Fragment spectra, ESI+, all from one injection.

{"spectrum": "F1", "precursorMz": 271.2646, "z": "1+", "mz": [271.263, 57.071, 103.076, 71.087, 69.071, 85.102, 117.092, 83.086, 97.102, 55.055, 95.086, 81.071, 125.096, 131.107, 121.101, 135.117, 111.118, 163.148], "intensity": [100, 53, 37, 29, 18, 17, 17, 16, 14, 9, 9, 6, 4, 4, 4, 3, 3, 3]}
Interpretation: Ion C17H35O2+, likely [M+H]+ of C17H34O2; structure open. Likely class: Fatty Acyls. Observed at 47.5 min.
Chance of each structure for C17H34O2 [M+H]+: Methyl hexadecanoate, CCCCCCCCCCCCCCCC(=O)OC 38%; none of these 62%
Annotated peaks: 55.055: C4H7+; 57.071: C4H9+; 69.071: C5H9+; 71.087: C5H11+; 81.071: C6H9+ (loss of C11H26O2); 83.086: C6H11+ (loss of C11H24O2); 85.102: C6H13+ (loss of C11H22O2); 95.086: C7H11+ (loss of C10H24O2); 97.102: C7H13+ (loss of C10H22O2); 103.076: C5H11O2+ (loss of C12H24); 111.118: C8H15+ (loss of C9H20O2); 117.092: C6H13O2+ (loss of C11H22); 121.101: C9H13+ (loss of C8H22O2); 125.096: C8H13O+ (loss of C9H22O); 131.107: C7H15O2+ (loss of C10H20); 135.117: C10H15+ (loss of C7H20O2); 271.263: precursor

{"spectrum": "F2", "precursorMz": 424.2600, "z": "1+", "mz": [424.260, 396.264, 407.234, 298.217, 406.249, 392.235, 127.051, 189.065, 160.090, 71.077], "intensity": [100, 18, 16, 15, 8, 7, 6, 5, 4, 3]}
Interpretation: C20H39KN3O4+ fits the precursor and fragments; [M+K]+ of C20H39N3O4. Structure not assigned. Observed at 47.5 min.
Annotated peaks: 127.051: C5H7N2O2+; 160.090: C11H12O+•; 189.065: C5H14KN2O3+; 298.217: C15H33KNO2+ (loss of C5H6N2O2); 396.264: C19H39KN3O3+ (loss of CO); 406.249: C20H37KN3O3+ (loss of H2O); 407.234: C20H36KN2O4+ (loss of NH3); 424.260: precursor

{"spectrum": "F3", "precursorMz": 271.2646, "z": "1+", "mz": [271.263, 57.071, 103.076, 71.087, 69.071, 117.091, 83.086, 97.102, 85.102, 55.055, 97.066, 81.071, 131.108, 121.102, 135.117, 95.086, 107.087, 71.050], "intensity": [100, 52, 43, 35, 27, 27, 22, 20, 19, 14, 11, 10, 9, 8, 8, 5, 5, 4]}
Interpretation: Ion C17H35O2+, likely [M+H]+ of C17H34O2; structure open. Likely class: Fatty Acyls. Observed at 47.5 min.
Chance of each structure for C17H34O2 [M+H]+: Methyl hexadecanoate, CCCCCCCCCCCCCCCC(=O)OC 38%; none of these 62%
Annotated peaks: 55.055: C4H7+; 57.071: C4H9+; 69.071: C5H9+; 71.050: C4H7O+; 71.087: C5H11+; 81.071: C6H9+ (loss of C11H26O2); 83.086: C6H11+ (loss of C11H24O2); 85.102: C6H13+ (loss of C11H22O2); 95.086: C7H11+ (loss of C10H24O2); 97.066: C6H9O+ (loss of C11H26O); 97.102: C7H13+ (loss of C10H22O2); 103.076: C5H11O2+ (loss of C12H24); 107.087: C8H11+ (loss of C9H24O2); 117.091: C6H13O2+ (loss of C11H22); 121.102: C9H13+ (loss of C8H22O2); 131.108: C7H15O2+ (loss of C10H20); 135.117: C10H15+ (loss of C7H20O2); 271.263: precursor

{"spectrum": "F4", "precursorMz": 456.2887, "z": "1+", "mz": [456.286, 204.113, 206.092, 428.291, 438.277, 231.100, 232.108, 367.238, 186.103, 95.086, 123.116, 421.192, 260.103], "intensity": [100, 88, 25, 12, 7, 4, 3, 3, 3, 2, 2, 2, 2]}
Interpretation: No annotation. Observed at 47.5 min.

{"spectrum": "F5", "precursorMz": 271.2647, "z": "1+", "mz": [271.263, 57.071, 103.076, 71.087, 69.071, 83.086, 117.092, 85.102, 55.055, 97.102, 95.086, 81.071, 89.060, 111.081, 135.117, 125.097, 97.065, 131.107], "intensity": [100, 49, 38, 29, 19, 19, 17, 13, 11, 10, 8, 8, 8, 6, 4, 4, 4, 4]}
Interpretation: Ion C17H35O2+, likely [M+H]+ of C17H34O2; structure open. Likely class: Fatty Acyls. Observed at 47.5 min.
Chance of each structure for C17H34O2 [M+H]+: Methyl hexadecanoate, CCCCCCCCCCCCCCCC(=O)OC 38%; none of these 62%
Annotated peaks: 55.055: C4H7+; 57.071: C4H9+; 69.071: C5H9+; 71.087: C5H11+; 81.071: C6H9+ (loss of C11H26O2); 83.086: C6H11+ (loss of C11H24O2); 85.102: C6H13+ (loss of C11H22O2); 95.086: C7H11+ (loss of C10H24O2); 97.065: C6H9O+ (loss of C11H26O); 97.102: C7H13+ (loss of C10H22O2); 103.076: C5H11O2+ (loss of C12H24); 111.081: C7H11O+ (loss of C10H24O); 117.092: C6H13O2+ (loss of C11H22); 125.097: C8H13O+ (loss of C9H22O); 131.107: C7H15O2+ (loss of C10H20); 135.117: C10H15+ (loss of C7H20O2); 271.263: precursor

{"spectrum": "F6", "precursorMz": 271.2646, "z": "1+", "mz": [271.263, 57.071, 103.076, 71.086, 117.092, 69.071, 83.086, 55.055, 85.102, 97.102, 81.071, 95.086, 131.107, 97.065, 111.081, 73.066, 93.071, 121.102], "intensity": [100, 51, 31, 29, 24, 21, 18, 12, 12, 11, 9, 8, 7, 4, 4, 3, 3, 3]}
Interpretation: Ion C17H35O2+, likely [M+H]+ of C17H34O2; structure open. Likely class: Fatty Acyls. Observed at 47.6 min.
Chance of each structure for C17H34O2 [M+H]+: Methyl hexadecanoate, CCCCCCCCCCCCCCCC(=O)OC 38%; none of these 62%
Annotated peaks: 55.055: C4H7+; 57.071: C4H9+; 69.071: C5H9+; 71.086: C5H11+; 73.066: C4H9O+ (loss of C13H26O); 81.071: C6H9+ (loss of C11H26O2); 83.086: C6H11+ (loss of C11H24O2); 85.102: C6H13+ (loss of C11H22O2); 93.071: C7H9+ (loss of C10H26O2); 95.086: C7H11+ (loss of C10H24O2); 97.065: C6H9O+ (loss of C11H26O); 97.102: C7H13+ (loss of C10H22O2); 103.076: C5H11O2+ (loss of C12H24); 111.081: C7H11O+ (loss of C10H24O); 117.092: C6H13O2+ (loss of C11H22); 121.102: C9H13+ (loss of C8H22O2); 131.107: C7H15O2+ (loss of C10H20); 271.263: precursor

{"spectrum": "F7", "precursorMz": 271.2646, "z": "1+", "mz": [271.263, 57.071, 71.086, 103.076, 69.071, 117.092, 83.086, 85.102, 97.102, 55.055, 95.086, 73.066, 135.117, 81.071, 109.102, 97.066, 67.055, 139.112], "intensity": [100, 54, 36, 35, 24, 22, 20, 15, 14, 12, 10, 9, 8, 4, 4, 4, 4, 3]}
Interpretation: Ion C17H35O2+, likely [M+H]+ of C17H34O2; structure open. Likely class: Fatty Acyls. Observed at 47.6 min.
Chance of each structure for C17H34O2 [M+H]+: Methyl hexadecanoate, CCCCCCCCCCCCCCCC(=O)OC 38%; none of these 62%
Annotated peaks: 55.055: C4H7+; 57.071: C4H9+; 67.055: C5H7+; 69.071: C5H9+; 71.086: C5H11+; 73.066: C4H9O+ (loss of C13H26O); 81.071: C6H9+ (loss of C11H26O2); 83.086: C6H11+ (loss of C11H24O2); 85.102: C6H13+ (loss of C11H22O2); 95.086: C7H11+ (loss of C10H24O2); 97.066: C6H9O+ (loss of C11H26O); 97.102: C7H13+ (loss of C10H22O2); 103.076: C5H11O2+ (loss of C12H24); 109.102: C8H13+ (loss of C9H22O2); 117.092: C6H13O2+ (loss of C11H22); 135.117: C10H15+ (loss of C7H20O2); 139.112: C9H15O+ (loss of C8H20O); 271.263: precursor

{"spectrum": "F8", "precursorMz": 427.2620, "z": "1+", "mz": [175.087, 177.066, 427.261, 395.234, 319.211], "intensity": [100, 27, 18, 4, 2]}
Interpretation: No annotation. Observed at 47.6 min.

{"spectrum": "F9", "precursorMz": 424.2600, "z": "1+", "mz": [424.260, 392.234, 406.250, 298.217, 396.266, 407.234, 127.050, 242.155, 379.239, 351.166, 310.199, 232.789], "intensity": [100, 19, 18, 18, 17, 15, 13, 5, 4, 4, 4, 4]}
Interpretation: Formula only (level 4): C21H40NO4P, [M+Na]+. Observed at 47.6 min.
Annotated peaks: 379.239: C20H37NaO3P+ (loss of CH3NO); 392.234: C20H36NNaO3P+ (loss of CH4O); 396.266: C20H40NNaO3P+ (loss of CO); 406.250: C21H38NNaO3P+ (loss of H2O); 407.234: C21H37NaO4P+ (loss of NH3); 424.260: precursor

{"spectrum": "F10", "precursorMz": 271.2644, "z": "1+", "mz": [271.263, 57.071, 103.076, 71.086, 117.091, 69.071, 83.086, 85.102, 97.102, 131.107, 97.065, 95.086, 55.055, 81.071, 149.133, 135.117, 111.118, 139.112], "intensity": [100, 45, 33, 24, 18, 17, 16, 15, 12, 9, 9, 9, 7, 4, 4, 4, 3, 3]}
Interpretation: Ion C17H35O2+, likely [M+H]+ of C17H34O2; structure open. Likely class: Fatty Acyls. Observed at 47.6 min.
Chance of each structure for C17H34O2 [M+H]+: Methyl hexadecanoate, CCCCCCCCCCCCCCCC(=O)OC 38%; none of these 62%
Annotated peaks: 55.055: C4H7+; 57.071: C4H9+; 69.071: C5H9+; 71.086: C5H11+; 81.071: C6H9+ (loss of C11H26O2); 83.086: C6H11+ (loss of C11H24O2); 85.102: C6H13+ (loss of C11H22O2); 95.086: C7H11+ (loss of C10H24O2); 97.065: C6H9O+ (loss of C11H26O); 97.102: C7H13+ (loss of C10H22O2); 103.076: C5H11O2+ (loss of C12H24); 111.118: C8H15+ (loss of C9H20O2); 117.091: C6H13O2+ (loss of C11H22); 131.107: C7H15O2+ (loss of C10H20); 135.117: C10H15+ (loss of C7H20O2); 139.112: C9H15O+ (loss of C8H20O); 149.133: C11H17+ (loss of C6H18O2); 271.263: precursor

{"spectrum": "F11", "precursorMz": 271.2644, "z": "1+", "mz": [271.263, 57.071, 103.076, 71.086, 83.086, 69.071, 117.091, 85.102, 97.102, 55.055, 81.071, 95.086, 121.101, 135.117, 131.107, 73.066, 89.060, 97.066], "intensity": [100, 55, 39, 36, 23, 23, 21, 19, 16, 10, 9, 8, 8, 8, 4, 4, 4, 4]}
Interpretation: Ion C17H35O2+, likely [M+H]+ of C17H34O2; structure open. Observed at 47.7 min.
Chance of each structure for C17H34O2 [M+H]+: Methyl hexadecanoate, CCCCCCCCCCCCCCCC(=O)OC 38%; none of these 62%
Annotated peaks: 55.055: C4H7+; 57.071: C4H9+; 69.071: C5H9+; 71.086: C5H11+; 73.066: C4H9O+ (loss of C13H26O); 81.071: C6H9+ (loss of C11H26O2); 83.086: C6H11+ (loss of C11H24O2); 85.102: C6H13+ (loss of C11H22O2); 95.086: C7H11+ (loss of C10H24O2); 97.066: C6H9O+ (loss of C11H26O); 97.102: C7H13+ (loss of C10H22O2); 103.076: C5H11O2+ (loss of C12H24); 117.091: C6H13O2+ (loss of C11H22); 121.101: C9H13+ (loss of C8H22O2); 131.107: C7H15O2+ (loss of C10H20); 135.117: C10H15+ (loss of C7H20O2); 271.263: precursor

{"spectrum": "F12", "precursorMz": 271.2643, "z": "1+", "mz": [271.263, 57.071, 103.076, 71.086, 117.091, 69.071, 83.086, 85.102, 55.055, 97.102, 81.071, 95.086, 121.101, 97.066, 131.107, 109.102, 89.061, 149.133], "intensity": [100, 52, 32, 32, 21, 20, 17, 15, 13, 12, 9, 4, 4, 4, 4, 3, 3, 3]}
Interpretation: Ion C17H35O2+, likely [M+H]+ of C17H34O2; structure open. Likely class: Fatty Acyls. Observed at 47.7 min.
Chance of each structure for C17H34O2 [M+H]+: Methyl hexadecanoate, CCCCCCCCCCCCCCCC(=O)OC 38%; none of these 62%
Annotated peaks: 55.055: C4H7+; 57.071: C4H9+; 69.071: C5H9+; 71.086: C5H11+; 81.071: C6H9+ (loss of C11H26O2); 83.086: C6H11+ (loss of C11H24O2); 85.102: C6H13+ (loss of C11H22O2); 95.086: C7H11+ (loss of C10H24O2); 97.066: C6H9O+ (loss of C11H26O); 97.102: C7H13+ (loss of C10H22O2); 103.076: C5H11O2+ (loss of C12H24); 109.102: C8H13+ (loss of C9H22O2); 117.091: C6H13O2+ (loss of C11H22); 121.101: C9H13+ (loss of C8H22O2); 131.107: C7H15O2+ (loss of C10H20); 149.133: C11H17+ (loss of C6H18O2); 271.263: precursor

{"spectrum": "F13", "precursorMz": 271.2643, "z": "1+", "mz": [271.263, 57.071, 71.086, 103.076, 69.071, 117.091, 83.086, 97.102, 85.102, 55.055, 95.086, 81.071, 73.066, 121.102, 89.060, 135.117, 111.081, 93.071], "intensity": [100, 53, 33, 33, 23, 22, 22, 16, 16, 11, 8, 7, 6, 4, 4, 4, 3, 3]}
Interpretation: Ion C17H35O2+, likely [M+H]+ of C17H34O2; structure open. Likely class: Fatty Acyls. Observed at 47.7 min.
Chance of each structure for C17H34O2 [M+H]+: Methyl hexadecanoate, CCCCCCCCCCCCCCCC(=O)OC 38%; none of these 62%
Annotated peaks: 55.055: C4H7+; 57.071: C4H9+; 69.071: C5H9+; 71.086: C5H11+; 73.066: C4H9O+ (loss of C13H26O); 81.071: C6H9+ (loss of C11H26O2); 83.086: C6H11+ (loss of C11H24O2); 85.102: C6H13+ (loss of C11H22O2); 93.071: C7H9+ (loss of C10H26O2); 95.086: C7H11+ (loss of C10H24O2); 97.102: C7H13+ (loss of C10H22O2); 103.076: C5H11O2+ (loss of C12H24); 111.081: C7H11O+ (loss of C10H24O); 117.091: C6H13O2+ (loss of C11H22); 121.102: C9H13+ (loss of C8H22O2); 135.117: C10H15+ (loss of C7H20O2); 271.263: precursor

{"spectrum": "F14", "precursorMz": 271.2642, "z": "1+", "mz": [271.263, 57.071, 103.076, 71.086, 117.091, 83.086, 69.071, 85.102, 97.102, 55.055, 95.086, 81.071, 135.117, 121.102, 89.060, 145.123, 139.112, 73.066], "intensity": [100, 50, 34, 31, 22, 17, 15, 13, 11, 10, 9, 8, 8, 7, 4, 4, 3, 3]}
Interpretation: Ion C17H35O2+, likely [M+H]+ of C17H34O2; structure open. Likely class: Fatty Acyls. Observed at 47.8 min.
Chance of each structure for C17H34O2 [M+H]+: Methyl hexadecanoate, CCCCCCCCCCCCCCCC(=O)OC 38%; none of these 62%
Annotated peaks: 55.055: C4H7+; 57.071: C4H9+; 69.071: C5H9+; 71.086: C5H11+; 73.066: C4H9O+ (loss of C13H26O); 81.071: C6H9+ (loss of C11H26O2); 83.086: C6H11+ (loss of C11H24O2); 85.102: C6H13+ (loss of C11H22O2); 95.086: C7H11+ (loss of C10H24O2); 97.102: C7H13+ (loss of C10H22O2); 103.076: C5H11O2+ (loss of C12H24); 117.091: C6H13O2+ (loss of C11H22); 121.102: C9H13+ (loss of C8H22O2); 135.117: C10H15+ (loss of C7H20O2); 139.112: C9H15O+ (loss of C8H20O); 145.123: C8H17O2+ (loss of C9H18); 271.263: precursor

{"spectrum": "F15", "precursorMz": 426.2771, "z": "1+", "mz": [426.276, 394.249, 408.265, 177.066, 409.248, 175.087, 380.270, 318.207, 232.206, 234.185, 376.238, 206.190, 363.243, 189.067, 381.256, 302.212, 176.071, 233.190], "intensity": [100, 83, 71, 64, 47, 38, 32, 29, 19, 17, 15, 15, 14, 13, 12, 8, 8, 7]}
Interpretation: Not annotated. Observed at 47.8 min.

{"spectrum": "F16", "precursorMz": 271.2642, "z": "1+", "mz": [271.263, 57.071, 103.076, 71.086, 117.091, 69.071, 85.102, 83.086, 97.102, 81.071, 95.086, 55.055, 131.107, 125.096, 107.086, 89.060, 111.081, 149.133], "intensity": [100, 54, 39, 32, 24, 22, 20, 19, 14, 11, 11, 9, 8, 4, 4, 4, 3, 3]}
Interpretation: Ion C17H35O2+, likely [M+H]+ of C17H34O2; structure open. Likely class: Fatty Acyls. Observed at 47.8 min.
Chance of each structure for C17H34O2 [M+H]+: Methyl hexadecanoate, CCCCCCCCCCCCCCCC(=O)OC 38%; none of these 62%
Annotated peaks: 55.055: C4H7+; 57.071: C4H9+; 69.071: C5H9+; 71.086: C5H11+; 81.071: C6H9+ (loss of C11H26O2); 83.086: C6H11+ (loss of C11H24O2); 85.102: C6H13+ (loss of C11H22O2); 95.086: C7H11+ (loss of C10H24O2); 97.102: C7H13+ (loss of C10H22O2); 103.076: C5H11O2+ (loss of C12H24); 107.086: C8H11+ (loss of C9H24O2); 111.081: C7H11O+ (loss of C10H24O); 117.091: C6H13O2+ (loss of C11H22); 125.096: C8H13O+ (loss of C9H22O); 131.107: C7H15O2+ (loss of C10H20); 149.133: C11H17+ (loss of C6H18O2); 271.263: precursor

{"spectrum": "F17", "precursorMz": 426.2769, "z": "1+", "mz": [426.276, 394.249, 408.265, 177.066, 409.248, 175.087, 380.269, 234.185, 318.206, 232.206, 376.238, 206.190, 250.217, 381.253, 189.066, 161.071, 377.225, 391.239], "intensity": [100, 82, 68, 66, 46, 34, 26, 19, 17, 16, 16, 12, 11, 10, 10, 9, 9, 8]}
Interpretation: Not annotated. Observed at 47.9 min.

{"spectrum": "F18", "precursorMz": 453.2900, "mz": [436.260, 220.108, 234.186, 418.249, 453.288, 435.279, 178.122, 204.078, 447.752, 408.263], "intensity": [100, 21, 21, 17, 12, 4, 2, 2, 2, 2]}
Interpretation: Not annotated. Observed at 47.9 min.

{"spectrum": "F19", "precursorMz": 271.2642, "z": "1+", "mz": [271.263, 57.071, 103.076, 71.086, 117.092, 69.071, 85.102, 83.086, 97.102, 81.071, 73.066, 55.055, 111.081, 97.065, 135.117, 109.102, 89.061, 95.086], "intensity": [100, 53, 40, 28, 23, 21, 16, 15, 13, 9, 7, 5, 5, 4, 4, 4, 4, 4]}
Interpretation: Ion C17H35O2+, likely [M+H]+ of C17H34O2; structure open. Likely class: Fatty Acyls. Observed at 47.9 min.
Chance of each structure for C17H34O2 [M+H]+: Methyl hexadecanoate, CCCCCCCCCCCCCCCC(=O)OC 38%; none of these 62%
Annotated peaks: 55.055: C4H7+; 57.071: C4H9+; 69.071: C5H9+; 71.086: C5H11+; 73.066: C4H9O+ (loss of C13H26O); 81.071: C6H9+ (loss of C11H26O2); 83.086: C6H11+ (loss of C11H24O2); 85.102: C6H13+ (loss of C11H22O2); 95.086: C7H11+ (loss of C10H24O2); 97.065: C6H9O+ (loss of C11H26O); 97.102: C7H13+ (loss of C10H22O2); 103.076: C5H11O2+ (loss of C12H24); 109.102: C8H13+ (loss of C9H22O2); 111.081: C7H11O+ (loss of C10H24O); 117.092: C6H13O2+ (loss of C11H22); 135.117: C10H15+ (loss of C7H20O2); 271.263: precursor

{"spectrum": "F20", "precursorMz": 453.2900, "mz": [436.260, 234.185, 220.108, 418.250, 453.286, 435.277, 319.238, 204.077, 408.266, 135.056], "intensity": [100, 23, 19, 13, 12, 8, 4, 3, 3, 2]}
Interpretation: Unknown. Observed at 48.0 min.

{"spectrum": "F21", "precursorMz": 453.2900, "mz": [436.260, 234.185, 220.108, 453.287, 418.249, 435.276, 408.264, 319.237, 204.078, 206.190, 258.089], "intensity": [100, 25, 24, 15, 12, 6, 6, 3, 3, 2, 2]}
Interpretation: No annotation. Observed at 48.0 min.

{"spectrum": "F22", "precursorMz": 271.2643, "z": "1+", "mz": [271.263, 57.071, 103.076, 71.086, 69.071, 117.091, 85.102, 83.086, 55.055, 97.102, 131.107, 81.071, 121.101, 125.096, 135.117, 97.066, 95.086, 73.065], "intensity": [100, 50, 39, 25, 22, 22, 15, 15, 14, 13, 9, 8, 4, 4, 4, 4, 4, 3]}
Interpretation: Ion C17H35O2+, likely [M+H]+ of C17H34O2; structure open. Likely class: Fatty Acyls. Observed at 48.1 min.
Chance of each structure for C17H34O2 [M+H]+: Methyl hexadecanoate, CCCCCCCCCCCCCCCC(=O)OC 38%; none of these 62%
Annotated peaks: 55.055: C4H7+; 57.071: C4H9+; 69.071: C5H9+; 71.086: C5H11+; 73.065: C4H9O+ (loss of C13H26O); 81.071: C6H9+ (loss of C11H26O2); 83.086: C6H11+ (loss of C11H24O2); 85.102: C6H13+ (loss of C11H22O2); 95.086: C7H11+ (loss of C10H24O2); 97.066: C6H9O+ (loss of C11H26O); 97.102: C7H13+ (loss of C10H22O2); 103.076: C5H11O2+ (loss of C12H24); 117.091: C6H13O2+ (loss of C11H22); 121.101: C9H13+ (loss of C8H22O2); 125.096: C8H13O+ (loss of C9H22O); 131.107: C7H15O2+ (loss of C10H20); 271.263: precursor

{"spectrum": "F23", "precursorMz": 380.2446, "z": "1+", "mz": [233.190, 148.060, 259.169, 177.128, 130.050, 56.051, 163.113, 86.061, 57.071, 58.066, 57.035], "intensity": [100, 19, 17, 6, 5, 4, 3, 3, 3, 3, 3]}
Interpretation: Unknown. Observed at 48.1 min.

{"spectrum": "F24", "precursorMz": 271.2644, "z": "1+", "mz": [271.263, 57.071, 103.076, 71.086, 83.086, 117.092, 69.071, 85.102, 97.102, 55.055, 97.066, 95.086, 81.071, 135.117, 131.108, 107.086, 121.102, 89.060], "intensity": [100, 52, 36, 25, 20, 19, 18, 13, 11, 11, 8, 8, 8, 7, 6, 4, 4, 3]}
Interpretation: Ion C17H35O2+, likely [M+H]+ of C17H34O2; structure open. Observed at 48.1 min.
Chance of each structure for C17H34O2 [M+H]+: Methyl hexadecanoate, CCCCCCCCCCCCCCCC(=O)OC 38%; none of these 62%
Annotated peaks: 55.055: C4H7+; 57.071: C4H9+; 69.071: C5H9+; 71.086: C5H11+; 81.071: C6H9+ (loss of C11H26O2); 83.086: C6H11+ (loss of C11H24O2); 85.102: C6H13+ (loss of C11H22O2); 95.086: C7H11+ (loss of C10H24O2); 97.066: C6H9O+ (loss of C11H26O); 97.102: C7H13+ (loss of C10H22O2); 103.076: C5H11O2+ (loss of C12H24); 107.086: C8H11+ (loss of C9H24O2); 117.092: C6H13O2+ (loss of C11H22); 121.102: C9H13+ (loss of C8H22O2); 131.108: C7H15O2+ (loss of C10H20); 135.117: C10H15+ (loss of C7H20O2); 271.263: precursor

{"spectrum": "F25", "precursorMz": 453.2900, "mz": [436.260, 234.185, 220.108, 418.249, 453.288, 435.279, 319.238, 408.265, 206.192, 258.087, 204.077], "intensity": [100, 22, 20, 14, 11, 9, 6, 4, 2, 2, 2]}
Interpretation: Unassigned. Observed at 48.1 min.

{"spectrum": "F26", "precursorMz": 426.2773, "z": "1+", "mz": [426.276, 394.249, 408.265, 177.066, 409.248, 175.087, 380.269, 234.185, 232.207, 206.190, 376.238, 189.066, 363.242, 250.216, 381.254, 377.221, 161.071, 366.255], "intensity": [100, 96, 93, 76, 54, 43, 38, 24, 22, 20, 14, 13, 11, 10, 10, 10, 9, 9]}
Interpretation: Unassigned. Observed at 48.1 min.

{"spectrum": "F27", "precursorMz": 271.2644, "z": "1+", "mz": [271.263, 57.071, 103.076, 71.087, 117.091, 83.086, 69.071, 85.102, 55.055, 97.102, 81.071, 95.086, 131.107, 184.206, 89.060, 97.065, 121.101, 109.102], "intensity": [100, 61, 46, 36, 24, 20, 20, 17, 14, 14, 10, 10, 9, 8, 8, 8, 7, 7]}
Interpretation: Ion C17H35O2+, likely [M+H]+ of C17H34O2; structure open. Likely class: Fatty Acyls. Observed at 48.1 min.
Chance of each structure for C17H34O2 [M+H]+: Methyl hexadecanoate, CCCCCCCCCCCCCCCC(=O)OC 38%; none of these 62%
Annotated peaks: 55.055: C4H7+; 57.071: C4H9+; 69.071: C5H9+; 71.087: C5H11+; 81.071: C6H9+ (loss of C11H26O2); 83.086: C6H11+ (loss of C11H24O2); 85.102: C6H13+ (loss of C11H22O2); 95.086: C7H11+ (loss of C10H24O2); 97.065: C6H9O+ (loss of C11H26O); 97.102: C7H13+ (loss of C10H22O2); 103.076: C5H11O2+ (loss of C12H24); 109.102: C8H13+ (loss of C9H22O2); 117.091: C6H13O2+ (loss of C11H22); 121.101: C9H13+ (loss of C8H22O2); 131.107: C7H15O2+ (loss of C10H20); 271.263: precursor

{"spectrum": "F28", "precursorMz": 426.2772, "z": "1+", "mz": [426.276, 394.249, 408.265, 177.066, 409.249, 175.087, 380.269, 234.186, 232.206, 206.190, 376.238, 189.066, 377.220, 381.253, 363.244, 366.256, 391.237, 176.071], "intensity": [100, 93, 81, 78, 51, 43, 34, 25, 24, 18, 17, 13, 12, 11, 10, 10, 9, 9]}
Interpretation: Unassigned. Observed at 48.2 min.

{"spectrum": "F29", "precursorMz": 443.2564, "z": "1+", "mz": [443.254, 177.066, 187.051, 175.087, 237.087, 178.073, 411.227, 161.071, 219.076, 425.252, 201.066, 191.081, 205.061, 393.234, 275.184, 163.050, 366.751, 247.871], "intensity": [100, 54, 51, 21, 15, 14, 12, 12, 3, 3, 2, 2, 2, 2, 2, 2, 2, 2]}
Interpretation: Unassigned. Observed at 48.2 min.

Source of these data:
Organism or sample type: Streptomyces coelicolor
Mass spectrometer: Diones UltiMate 3000
Preparation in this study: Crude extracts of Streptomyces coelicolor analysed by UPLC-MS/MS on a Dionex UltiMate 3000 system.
Study: Streptomyces data August 2019
Repository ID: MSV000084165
